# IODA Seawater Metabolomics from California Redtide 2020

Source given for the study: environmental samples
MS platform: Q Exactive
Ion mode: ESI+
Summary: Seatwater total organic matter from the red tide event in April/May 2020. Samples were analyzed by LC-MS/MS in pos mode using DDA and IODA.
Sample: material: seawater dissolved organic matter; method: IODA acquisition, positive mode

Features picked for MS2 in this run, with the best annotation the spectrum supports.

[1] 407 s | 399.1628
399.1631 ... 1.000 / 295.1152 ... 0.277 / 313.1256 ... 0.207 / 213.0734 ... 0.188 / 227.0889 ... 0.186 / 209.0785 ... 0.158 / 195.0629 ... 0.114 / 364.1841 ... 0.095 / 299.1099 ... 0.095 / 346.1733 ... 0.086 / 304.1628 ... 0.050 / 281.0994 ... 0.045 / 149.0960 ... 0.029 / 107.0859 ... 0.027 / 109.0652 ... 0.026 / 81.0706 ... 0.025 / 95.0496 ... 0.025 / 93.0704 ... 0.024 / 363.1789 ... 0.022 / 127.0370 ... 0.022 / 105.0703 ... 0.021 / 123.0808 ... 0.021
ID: Likely formula C17H28O9 ([M+Na]+, ion C17H28NaO9+). Class: Carboxylic acids and derivatives. (p = 0.99).
Ranked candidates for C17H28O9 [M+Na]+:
COC(=O)CC(C)OC(=O)CC(C)OC(=O)CC(C)OC(=O)CC(C)O (in silico) (10%)
other (90%)
Peak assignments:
m/z 81.0706 C6H9+
m/z 93.0704 C7H9+
m/z 95.0496 C6H7O+
m/z 105.0703 C8H9+
m/z 107.0859 C8H11+
m/z 109.0652 C7H9O+
m/z 123.0808 C8H11O+
m/z 127.0370 C4H8NaO3+
m/z 149.0960 C10H13O+
m/z 195.0629 C8H12NaO4+
m/z 209.0785 C9H14NaO4+
m/z 213.0734 C8H14NaO5+
m/z 227.0889 C9H16NaO5+
m/z 281.0994 C12H18NaO6+
m/z 295.1152 C13H20NaO6+
m/z 299.1099 C12H20NaO7+
m/z 313.1256 C13H22NaO7+
m/z 399.1631 C17H28NaO9+ precursor

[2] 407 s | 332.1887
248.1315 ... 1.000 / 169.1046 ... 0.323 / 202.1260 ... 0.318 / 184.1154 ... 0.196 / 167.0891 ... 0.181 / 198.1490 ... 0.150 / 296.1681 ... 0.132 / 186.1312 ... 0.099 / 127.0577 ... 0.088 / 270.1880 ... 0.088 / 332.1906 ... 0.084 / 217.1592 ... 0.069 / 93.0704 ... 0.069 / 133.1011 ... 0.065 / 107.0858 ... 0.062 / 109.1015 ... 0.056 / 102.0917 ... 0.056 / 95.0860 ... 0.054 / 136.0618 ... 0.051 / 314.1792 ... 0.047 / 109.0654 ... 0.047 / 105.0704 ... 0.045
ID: Likely formula C16H29NO4S ([M+H]+, ion C16H30NO4S+). (p = 0.89).
Peak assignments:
m/z 93.0704 C7H9+
m/z 95.0860 C7H11+
m/z 102.0917 C5H12NO+
m/z 105.0704 C8H9+
m/z 107.0858 C8H11+
m/z 109.0654 C7H9O+
m/z 109.1015 C8H13+
m/z 127.0577 C7H11S+
m/z 167.0891 C10H15S+
m/z 169.1046 C10H17S+
m/z 184.1154 C10H18NS+
m/z 186.1312 C10H20NS+
m/z 198.1490 C11H20NO2+
m/z 202.1260 C10H20NOS+
m/z 217.1592 C15H21O+
m/z 248.1315 C11H22NO3S+
m/z 296.1681 C16H26NO2S+
m/z 314.1792 C16H28NO3S+
m/z 332.1906 C16H30NO4S+ precursor

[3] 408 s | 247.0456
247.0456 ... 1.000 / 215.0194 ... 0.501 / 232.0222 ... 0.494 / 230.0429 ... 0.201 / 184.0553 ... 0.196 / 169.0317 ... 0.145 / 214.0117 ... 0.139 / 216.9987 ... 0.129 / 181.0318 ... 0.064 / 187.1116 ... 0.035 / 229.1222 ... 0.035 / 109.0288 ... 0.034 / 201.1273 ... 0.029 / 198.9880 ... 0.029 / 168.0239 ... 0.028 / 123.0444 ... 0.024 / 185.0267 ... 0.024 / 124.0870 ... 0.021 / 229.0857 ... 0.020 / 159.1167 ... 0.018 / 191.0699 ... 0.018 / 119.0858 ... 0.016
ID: Likely formula C10H14O3S2 ([M+H]+, ion C10H15O3S2+). (p = 0.95).
Ranked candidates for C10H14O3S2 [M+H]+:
COc1cc([S+](C)[O-])c(OC)cc1SC (in silico) (16%)
other (84%)
Peak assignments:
m/z 109.0288 C6H5O2+
m/z 123.0444 C7H7O2+
m/z 169.0317 C8H9O2S+
m/z 181.0318 C9H9O2S+
m/z 184.0553 C9H12O2S+•
m/z 185.0267 C8H9O3S+
m/z 198.9880 C8H7O2S2+
m/z 214.0117 C9H10O2S2+•
m/z 215.0194 C9H11O2S2+
m/z 216.9987 C8H9O3S2+
m/z 230.0429 C10H14O2S2+•
m/z 232.0222 C9H12O3S2+•
m/z 247.0456 C10H15O3S2+ precursor

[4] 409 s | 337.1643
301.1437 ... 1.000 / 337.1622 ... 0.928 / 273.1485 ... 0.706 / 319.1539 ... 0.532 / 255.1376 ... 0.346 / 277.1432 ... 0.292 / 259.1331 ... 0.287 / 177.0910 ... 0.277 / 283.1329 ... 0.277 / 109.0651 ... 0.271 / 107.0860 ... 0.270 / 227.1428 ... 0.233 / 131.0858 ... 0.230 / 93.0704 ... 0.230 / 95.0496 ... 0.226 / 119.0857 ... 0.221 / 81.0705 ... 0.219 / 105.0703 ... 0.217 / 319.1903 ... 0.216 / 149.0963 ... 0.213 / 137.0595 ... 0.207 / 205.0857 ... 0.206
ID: No confident match or formula.

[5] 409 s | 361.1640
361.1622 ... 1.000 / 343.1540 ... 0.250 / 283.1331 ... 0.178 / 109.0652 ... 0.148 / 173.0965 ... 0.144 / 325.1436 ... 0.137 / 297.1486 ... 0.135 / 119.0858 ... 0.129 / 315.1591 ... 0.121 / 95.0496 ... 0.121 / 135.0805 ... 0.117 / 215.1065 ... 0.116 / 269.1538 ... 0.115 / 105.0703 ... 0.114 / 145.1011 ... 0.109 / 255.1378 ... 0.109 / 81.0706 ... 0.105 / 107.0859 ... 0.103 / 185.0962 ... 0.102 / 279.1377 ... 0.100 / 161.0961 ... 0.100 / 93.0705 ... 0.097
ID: Unknown.

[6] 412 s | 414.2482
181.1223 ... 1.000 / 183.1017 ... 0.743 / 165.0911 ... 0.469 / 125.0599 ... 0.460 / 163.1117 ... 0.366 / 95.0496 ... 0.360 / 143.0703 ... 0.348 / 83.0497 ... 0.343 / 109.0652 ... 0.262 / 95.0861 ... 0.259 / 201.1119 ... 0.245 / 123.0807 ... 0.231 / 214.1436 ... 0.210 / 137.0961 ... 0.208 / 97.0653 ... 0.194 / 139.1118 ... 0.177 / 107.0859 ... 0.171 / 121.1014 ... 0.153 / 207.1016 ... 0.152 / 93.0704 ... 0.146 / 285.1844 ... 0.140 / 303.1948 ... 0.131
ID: Ion formula C21H36NO7+; adduct and structure open. (p = 1.00).
Peak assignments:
m/z 83.0497 C5H7O+
m/z 93.0704 C7H9+
m/z 95.0496 C6H7O+
m/z 95.0861 C7H11+
m/z 97.0653 C6H9O+
m/z 107.0859 C8H11+
m/z 109.0652 C7H9O+
m/z 123.0807 C8H11O+
m/z 125.0599 C7H9O2+
m/z 137.0961 C9H13O+
m/z 139.1118 C9H15O+
m/z 143.0703 C7H11O3+
m/z 163.1117 C11H15O+
m/z 165.0911 C10H13O2+
m/z 181.1223 C11H17O2+
m/z 183.1017 C10H15O3+
m/z 201.1119 C10H17O4+
m/z 207.1016 C12H15O3+
m/z 214.1436 C11H20NO3+
m/z 285.1844 C19H25O2+

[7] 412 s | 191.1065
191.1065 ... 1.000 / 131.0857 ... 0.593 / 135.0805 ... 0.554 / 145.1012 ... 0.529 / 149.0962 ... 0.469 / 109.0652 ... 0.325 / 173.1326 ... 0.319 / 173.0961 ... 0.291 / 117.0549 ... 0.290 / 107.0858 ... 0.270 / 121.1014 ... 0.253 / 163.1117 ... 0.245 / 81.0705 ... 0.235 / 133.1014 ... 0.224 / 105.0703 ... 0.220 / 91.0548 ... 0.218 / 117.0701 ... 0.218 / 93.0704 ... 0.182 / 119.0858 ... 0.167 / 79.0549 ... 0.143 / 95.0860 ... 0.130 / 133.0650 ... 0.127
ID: Ion formula C12H15O2+; adduct and structure open. (p = 1.00).
Peak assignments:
m/z 79.0549 C6H7+
m/z 81.0705 C6H9+
m/z 91.0548 C7H7+
m/z 93.0704 C7H9+
m/z 95.0860 C7H11+
m/z 105.0703 C8H9+
m/z 107.0858 C8H11+
m/z 109.0652 C7H9O+
m/z 117.0701 C9H9+
m/z 119.0858 C9H11+
m/z 131.0857 C10H11+
m/z 133.0650 C9H9O+
m/z 135.0805 C9H11O+
m/z 149.0962 C10H13O+
m/z 163.1117 C11H15O+
m/z 173.0961 C12H13O+
m/z 191.1065 C12H15O2+ precursor

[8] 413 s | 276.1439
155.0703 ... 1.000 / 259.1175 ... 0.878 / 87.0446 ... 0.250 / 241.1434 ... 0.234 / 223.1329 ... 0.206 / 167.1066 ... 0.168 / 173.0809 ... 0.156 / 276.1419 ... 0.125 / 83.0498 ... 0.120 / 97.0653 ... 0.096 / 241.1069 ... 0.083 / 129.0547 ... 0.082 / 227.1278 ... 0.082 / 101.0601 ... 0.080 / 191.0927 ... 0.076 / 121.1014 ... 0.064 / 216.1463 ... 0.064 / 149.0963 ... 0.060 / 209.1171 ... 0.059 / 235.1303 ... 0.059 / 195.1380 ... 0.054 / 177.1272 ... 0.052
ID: Ion formula C12H22NO6+; adduct and structure open. (p = 0.98).
Peak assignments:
m/z 83.0498 C5H7O+
m/z 87.0446 C4H7O2+
m/z 97.0653 C6H9O+
m/z 101.0601 C5H9O2+
m/z 129.0547 C6H9O3+
m/z 149.0963 C10H13O+
m/z 155.0703 C8H11O3+
m/z 167.1066 C10H15O2+
m/z 173.0809 C8H13O4+
m/z 241.1069 C12H17O5+
m/z 259.1175 C12H19O6+
m/z 276.1419 C12H22NO6+ precursor

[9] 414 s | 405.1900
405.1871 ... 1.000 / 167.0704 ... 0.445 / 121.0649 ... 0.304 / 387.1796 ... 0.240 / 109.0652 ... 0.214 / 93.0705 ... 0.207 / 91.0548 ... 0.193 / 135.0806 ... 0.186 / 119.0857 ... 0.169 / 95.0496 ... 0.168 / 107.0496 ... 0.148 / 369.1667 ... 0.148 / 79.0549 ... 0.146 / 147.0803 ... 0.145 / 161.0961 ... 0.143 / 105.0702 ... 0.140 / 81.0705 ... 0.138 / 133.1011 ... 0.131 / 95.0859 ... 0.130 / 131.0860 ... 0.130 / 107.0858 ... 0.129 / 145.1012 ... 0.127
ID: No confident match or formula.

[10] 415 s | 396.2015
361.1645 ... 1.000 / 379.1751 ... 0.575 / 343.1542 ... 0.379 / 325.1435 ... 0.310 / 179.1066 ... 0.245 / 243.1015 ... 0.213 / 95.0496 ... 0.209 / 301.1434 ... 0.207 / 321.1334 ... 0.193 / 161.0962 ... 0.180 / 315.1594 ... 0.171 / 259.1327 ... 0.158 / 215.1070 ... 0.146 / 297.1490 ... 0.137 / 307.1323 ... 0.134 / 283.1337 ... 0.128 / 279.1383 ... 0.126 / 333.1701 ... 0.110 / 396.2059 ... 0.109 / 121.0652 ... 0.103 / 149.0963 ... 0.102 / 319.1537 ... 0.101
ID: Likely formula C20H26O7 ([M+NH4]+, ion C20H30NO7+). (p = 0.99).
Peak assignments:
m/z 95.0496 C6H7O+
m/z 121.0652 C8H9O+
m/z 149.0963 C10H13O+
m/z 161.0962 C11H13O+
m/z 179.1066 C11H15O2+
m/z 215.1070 C14H15O2+
m/z 259.1327 C16H19O3+
m/z 279.1383 C19H19O2+
m/z 283.1337 C18H19O3+
m/z 297.1490 C19H21O3+
m/z 301.1434 C18H21O4+
m/z 307.1323 C20H19O3+
m/z 315.1594 C19H23O4+
m/z 319.1537 C18H23O5+
m/z 321.1334 C17H21O6+
m/z 325.1435 C20H21O4+
m/z 333.1701 C19H25O5+
m/z 343.1542 C20H23O5+
m/z 361.1645 C20H25O6+
m/z 379.1751 C20H27O7+
m/z 396.2059 C20H30NO7+ precursor

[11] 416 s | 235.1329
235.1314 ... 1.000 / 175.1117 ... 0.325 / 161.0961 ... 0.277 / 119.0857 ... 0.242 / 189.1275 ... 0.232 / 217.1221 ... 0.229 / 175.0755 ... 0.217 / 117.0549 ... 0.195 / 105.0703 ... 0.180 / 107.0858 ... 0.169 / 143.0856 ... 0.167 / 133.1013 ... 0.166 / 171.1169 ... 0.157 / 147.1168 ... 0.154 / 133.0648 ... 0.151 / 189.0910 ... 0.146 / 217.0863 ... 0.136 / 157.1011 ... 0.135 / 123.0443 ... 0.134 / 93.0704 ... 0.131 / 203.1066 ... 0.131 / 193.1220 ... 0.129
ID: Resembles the [M+H]+ spectrum of Damsin (C=C1C(=O)OC2C1CCC(C)C1CCC(=O)C12C, m/z 249.1485); the precursor differs by -CH2. Ion C14H19O3+, neutral C14H18O3. Treat the relationship as a lead only.
Peak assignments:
m/z 93.0704 C7H9+
m/z 105.0703 C8H9+
m/z 107.0858 C8H11+
m/z 119.0857 C9H11+
m/z 133.0648 C9H9O+
m/z 143.0856 C11H11+
m/z 147.1168 C11H15+
m/z 157.1011 C12H13+
m/z 161.0961 C11H13O+
m/z 171.1169 C13H15+
m/z 175.0755 C11H11O2+
m/z 175.1117 C12H15O+
m/z 189.0910 C12H13O2+
m/z 189.1275 C13H17O+
m/z 217.1221 C14H17O2+
m/z 235.1314 C14H19O3+ precursor

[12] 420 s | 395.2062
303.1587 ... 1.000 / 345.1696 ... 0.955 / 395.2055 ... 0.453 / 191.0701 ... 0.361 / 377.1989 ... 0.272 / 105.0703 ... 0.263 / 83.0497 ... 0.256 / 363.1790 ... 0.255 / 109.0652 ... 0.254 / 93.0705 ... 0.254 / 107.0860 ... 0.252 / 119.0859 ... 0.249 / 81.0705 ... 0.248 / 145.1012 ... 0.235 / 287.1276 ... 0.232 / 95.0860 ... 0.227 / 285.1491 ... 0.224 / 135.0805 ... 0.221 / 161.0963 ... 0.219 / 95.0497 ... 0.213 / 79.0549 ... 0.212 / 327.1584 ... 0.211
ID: Ion formula C21H31O7+; adduct and structure open. (p = 0.96).
Peak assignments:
m/z 79.0549 C6H7+
m/z 81.0705 C6H9+
m/z 83.0497 C5H7O+
m/z 93.0705 C7H9+
m/z 95.0497 C6H7O+
m/z 95.0860 C7H11+
m/z 105.0703 C8H9+
m/z 107.0860 C8H11+
m/z 109.0652 C7H9O+
m/z 119.0859 C9H11+
m/z 135.0805 C9H11O+
m/z 161.0963 C11H13O+
m/z 191.0701 C11H11O3+
m/z 285.1491 C18H21O3+
m/z 303.1587 C18H23O4+
m/z 345.1696 C20H25O5+
m/z 395.2055 C21H31O7+ precursor

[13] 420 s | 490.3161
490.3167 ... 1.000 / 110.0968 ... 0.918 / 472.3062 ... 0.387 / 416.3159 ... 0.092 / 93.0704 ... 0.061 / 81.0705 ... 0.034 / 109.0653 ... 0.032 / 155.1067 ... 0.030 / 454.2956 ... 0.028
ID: Ion formula C28H44NO6+; adduct and structure open. (p = 1.00).
Peak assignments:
m/z 93.0704 C7H9+
m/z 110.0968 C7H12N+
m/z 416.3159 C26H42NO3+
m/z 472.3062 C28H42NO5+
m/z 490.3167 C28H44NO6+ precursor

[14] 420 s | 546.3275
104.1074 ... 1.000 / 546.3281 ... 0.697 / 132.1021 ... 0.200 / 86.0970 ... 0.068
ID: Level 4: C27H47NO10 | [M+H]+.
Peak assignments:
m/z 86.0970 C5H12N+
m/z 104.1074 C5H14NO+
m/z 132.1021 C6H14NO2+
m/z 546.3281 C27H48NO10+ precursor

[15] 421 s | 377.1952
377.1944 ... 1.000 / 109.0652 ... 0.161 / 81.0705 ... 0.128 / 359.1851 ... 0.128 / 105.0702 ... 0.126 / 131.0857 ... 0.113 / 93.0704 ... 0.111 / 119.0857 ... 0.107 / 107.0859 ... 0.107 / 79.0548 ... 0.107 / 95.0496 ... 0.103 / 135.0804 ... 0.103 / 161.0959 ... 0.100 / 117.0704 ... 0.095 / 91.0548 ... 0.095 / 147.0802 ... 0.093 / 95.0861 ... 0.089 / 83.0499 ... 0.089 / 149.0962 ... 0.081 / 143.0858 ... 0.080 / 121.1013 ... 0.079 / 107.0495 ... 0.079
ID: Ion formula C21H29O6+; adduct and structure open. (p = 1.00) Co-elutes with 12, which gives this ion as a fragment: possibly formed in the source.
Peak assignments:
m/z 79.0548 C6H7+
m/z 81.0705 C6H9+
m/z 83.0499 C5H7O+
m/z 91.0548 C7H7+
m/z 93.0704 C7H9+
m/z 95.0496 C6H7O+
m/z 95.0861 C7H11+
m/z 105.0702 C8H9+
m/z 107.0495 C7H7O+
m/z 107.0859 C8H11+
m/z 109.0652 C7H9O+
m/z 117.0704 C9H9+
m/z 119.0857 C9H11+
m/z 131.0857 C10H11+
m/z 135.0804 C9H11O+
m/z 143.0858 C11H11+
m/z 149.0962 C10H13O+
m/z 161.0959 C11H13O+
m/z 359.1851 C21H27O5+
m/z 377.1944 C21H29O6+ precursor

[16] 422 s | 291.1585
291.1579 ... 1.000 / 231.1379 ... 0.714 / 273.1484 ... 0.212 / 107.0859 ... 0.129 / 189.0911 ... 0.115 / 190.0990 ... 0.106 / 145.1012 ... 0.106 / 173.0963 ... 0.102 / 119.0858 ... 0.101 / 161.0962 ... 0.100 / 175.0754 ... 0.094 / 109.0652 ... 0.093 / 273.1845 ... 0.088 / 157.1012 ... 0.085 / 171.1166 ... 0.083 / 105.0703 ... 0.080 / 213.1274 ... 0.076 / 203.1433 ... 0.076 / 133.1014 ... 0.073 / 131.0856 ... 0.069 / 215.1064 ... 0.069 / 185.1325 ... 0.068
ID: Ion formula C17H23O4+; adduct and structure open. (p = 1.00).
Peak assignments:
m/z 105.0703 C8H9+
m/z 107.0859 C8H11+
m/z 109.0652 C7H9O+
m/z 119.0858 C9H11+
m/z 131.0856 C10H11+
m/z 157.1012 C12H13+
m/z 161.0962 C11H13O+
m/z 171.1166 C13H15+
m/z 173.0963 C12H13O+
m/z 175.0754 C11H11O2+
m/z 185.1325 C14H17+
m/z 189.0911 C12H13O2+
m/z 190.0990 C12H14O2+•
m/z 203.1433 C14H19O+
m/z 213.1274 C15H17O+
m/z 215.1064 C14H15O2+
m/z 231.1379 C15H19O2+
m/z 273.1484 C17H21O3+
m/z 291.1579 C17H23O4+ precursor

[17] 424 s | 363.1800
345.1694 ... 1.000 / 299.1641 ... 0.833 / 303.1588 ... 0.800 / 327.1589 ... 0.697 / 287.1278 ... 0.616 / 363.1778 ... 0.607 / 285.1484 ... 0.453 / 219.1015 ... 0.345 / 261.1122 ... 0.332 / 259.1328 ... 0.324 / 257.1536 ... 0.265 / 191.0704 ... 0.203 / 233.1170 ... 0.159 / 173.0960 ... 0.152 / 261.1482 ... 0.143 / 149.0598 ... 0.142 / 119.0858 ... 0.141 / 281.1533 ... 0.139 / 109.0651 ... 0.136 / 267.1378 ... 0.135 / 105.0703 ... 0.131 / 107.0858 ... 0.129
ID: No confident match or formula.

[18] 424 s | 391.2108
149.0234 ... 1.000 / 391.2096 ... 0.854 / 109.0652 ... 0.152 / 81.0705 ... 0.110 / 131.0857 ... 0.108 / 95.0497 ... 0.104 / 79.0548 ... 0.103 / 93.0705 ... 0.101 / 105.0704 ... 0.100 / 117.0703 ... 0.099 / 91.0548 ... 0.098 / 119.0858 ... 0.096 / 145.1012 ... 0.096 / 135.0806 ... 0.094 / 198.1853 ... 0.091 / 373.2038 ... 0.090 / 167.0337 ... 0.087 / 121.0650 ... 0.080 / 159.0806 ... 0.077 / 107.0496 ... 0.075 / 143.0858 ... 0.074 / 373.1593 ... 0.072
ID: Unknown.

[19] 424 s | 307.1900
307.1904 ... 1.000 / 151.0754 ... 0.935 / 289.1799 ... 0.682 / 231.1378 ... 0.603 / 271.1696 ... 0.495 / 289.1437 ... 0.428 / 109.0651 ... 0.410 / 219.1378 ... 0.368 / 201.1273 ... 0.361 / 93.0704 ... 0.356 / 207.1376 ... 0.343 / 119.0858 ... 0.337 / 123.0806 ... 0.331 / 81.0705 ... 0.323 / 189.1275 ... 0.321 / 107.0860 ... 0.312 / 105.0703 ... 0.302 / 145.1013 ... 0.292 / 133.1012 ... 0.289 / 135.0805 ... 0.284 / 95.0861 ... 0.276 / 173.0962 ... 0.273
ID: Ion formula C18H27O4+; adduct and structure open. (p = 0.99).
Peak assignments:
m/z 81.0705 C6H9+
m/z 93.0704 C7H9+
m/z 95.0861 C7H11+
m/z 105.0703 C8H9+
m/z 107.0860 C8H11+
m/z 109.0651 C7H9O+
m/z 119.0858 C9H11+
m/z 123.0806 C8H11O+
m/z 135.0805 C9H11O+
m/z 151.0754 C9H11O2+
m/z 173.0962 C12H13O+
m/z 189.1275 C13H17O+
m/z 201.1273 C14H17O+
m/z 207.1376 C13H19O2+
m/z 219.1378 C14H19O2+
m/z 231.1378 C15H19O2+
m/z 271.1696 C18H23O2+
m/z 289.1799 C18H25O3+
m/z 307.1904 C18H27O4+ precursor

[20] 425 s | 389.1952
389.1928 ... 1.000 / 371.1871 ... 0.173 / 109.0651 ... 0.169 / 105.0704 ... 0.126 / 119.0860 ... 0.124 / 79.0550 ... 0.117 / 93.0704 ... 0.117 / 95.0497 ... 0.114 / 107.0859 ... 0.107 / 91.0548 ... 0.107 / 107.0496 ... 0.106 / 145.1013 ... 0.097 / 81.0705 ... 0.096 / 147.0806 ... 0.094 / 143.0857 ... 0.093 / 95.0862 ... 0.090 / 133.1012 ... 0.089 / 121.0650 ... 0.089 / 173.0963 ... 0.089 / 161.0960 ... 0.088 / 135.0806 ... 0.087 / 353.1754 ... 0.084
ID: No annotation.
